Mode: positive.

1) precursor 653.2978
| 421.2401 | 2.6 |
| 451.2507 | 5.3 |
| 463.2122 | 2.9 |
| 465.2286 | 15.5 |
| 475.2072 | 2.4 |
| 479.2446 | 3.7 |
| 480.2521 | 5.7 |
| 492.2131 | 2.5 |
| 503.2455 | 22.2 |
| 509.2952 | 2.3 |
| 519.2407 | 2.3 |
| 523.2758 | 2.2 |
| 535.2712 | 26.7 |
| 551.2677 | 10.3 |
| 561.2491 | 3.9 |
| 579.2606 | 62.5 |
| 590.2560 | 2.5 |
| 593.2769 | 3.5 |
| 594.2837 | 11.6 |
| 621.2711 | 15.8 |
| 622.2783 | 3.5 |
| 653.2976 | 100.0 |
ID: C37H41N4O7+; most likely C37H40N4O7 as [M+H]+. No structure assigned. Class: Tetrapyrroles and derivatives. (p = 0.95). tR 9.0 min.
Possible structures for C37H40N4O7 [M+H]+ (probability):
C=Cc1c(C)c2cc3nc(c4c5nc(cc6[nH]c(cc1[nH]2)c(C)c6CC)C(C)=C5C(=O)OC4(OC)C(=O)OC)C(CCC(=O)OC)C3C 27%
C=Cc1c2[nH]c(c1C)C=C1N=C(C(=C(O)C(=O)OC)C3=NC(=CC4=NC(=C2)C(C)=C4CC)C(C)=C3C(=O)OC)C(CCC(=O)OC)C1C 24%
CCC1=C(C=O)c2cc3[nH]c(cc4nc(c5c6[nH]c(cc1n2)c(C)c6C(=O)C5(OC)C(=O)OC)C(CCC(=O)OC)C4C)c(C)c3CC (in silico) 3%
not listed 46%

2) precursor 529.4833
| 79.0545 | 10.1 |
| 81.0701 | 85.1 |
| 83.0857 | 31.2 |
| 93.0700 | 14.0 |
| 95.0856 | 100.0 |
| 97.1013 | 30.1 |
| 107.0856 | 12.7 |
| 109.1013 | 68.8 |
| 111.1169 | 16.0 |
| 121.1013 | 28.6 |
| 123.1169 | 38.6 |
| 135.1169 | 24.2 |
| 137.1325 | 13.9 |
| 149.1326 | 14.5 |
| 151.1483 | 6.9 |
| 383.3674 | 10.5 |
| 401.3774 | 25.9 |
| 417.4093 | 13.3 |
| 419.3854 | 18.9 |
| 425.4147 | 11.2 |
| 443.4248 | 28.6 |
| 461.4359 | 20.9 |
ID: C32H65O5+; most likely C32H64O5 as [M+H]+. No structure assigned. (p = 0.91). tR 8.7 min.

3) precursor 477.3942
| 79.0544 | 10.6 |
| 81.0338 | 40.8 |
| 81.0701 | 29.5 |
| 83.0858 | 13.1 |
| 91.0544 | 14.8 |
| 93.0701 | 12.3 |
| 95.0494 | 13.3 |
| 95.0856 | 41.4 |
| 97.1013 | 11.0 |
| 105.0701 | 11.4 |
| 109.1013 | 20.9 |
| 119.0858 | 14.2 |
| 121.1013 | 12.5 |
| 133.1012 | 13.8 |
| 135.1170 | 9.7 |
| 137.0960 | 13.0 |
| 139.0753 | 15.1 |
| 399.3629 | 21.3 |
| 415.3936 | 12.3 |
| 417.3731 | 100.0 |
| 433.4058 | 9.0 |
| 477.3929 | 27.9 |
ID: Ion formula C30H53O4+; adduct and structure open. (p = 1.00). tR 9.0 min.

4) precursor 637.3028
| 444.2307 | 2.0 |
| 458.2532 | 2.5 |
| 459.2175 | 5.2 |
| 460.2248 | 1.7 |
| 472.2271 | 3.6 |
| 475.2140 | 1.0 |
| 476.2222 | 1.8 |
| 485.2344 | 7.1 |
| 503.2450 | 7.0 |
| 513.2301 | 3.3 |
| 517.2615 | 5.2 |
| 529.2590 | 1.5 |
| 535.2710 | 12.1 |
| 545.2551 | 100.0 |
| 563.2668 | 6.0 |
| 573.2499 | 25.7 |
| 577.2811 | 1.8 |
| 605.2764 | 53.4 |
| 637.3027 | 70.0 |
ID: C37H41N4O6+; most likely C37H40N4O6 as [M+H]+. No structure assigned. (p = 0.99). tR 8.7 min.
Possible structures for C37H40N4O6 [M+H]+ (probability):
C=Cc1c(C)c2cc3nc(c(CC(=O)OC)c4nc(cc5[nH]c(cc1[nH]2)c(C)c5CC)C(C)=C4C(=O)OC)C(=CCC(=O)OC)C3C 26%
C=Cc1c(C)c2cc3nc(c(CCC(=O)OC)c4nc(cc5[nH]c(cc1[nH]2)c(C)c5CC)C(C)=C4C(=O)OC)C(CCC(=O)O)=C3C 3%
not listed 71%

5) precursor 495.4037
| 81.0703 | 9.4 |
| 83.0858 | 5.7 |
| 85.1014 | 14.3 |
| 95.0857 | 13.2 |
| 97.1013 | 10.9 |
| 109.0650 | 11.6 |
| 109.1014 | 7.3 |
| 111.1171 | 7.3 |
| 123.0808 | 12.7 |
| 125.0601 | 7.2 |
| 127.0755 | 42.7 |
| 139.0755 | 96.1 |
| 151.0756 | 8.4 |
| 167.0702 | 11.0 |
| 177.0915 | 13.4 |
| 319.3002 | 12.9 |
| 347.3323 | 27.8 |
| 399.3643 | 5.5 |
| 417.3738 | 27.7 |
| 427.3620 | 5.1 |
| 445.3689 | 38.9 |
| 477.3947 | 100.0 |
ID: Ion formula C30H55O5+; adduct and structure open. (p = 0.99). tR 8.9 min.

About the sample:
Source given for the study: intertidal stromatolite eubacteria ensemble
Acquired on: Q Exactive
Preparation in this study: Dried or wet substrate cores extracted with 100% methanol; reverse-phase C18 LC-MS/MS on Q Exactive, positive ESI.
Run details: time: day 2; extract: methanol (100%); material: stromatolite substrate core; method: C18 reverse phase, positive ESI, Q Exactive; setting: Middle of pool; core depth: bottom
Study: South African (Nov 2018) and San Diego (Jan 2019) stromatolites tissue/substrate only ESI+
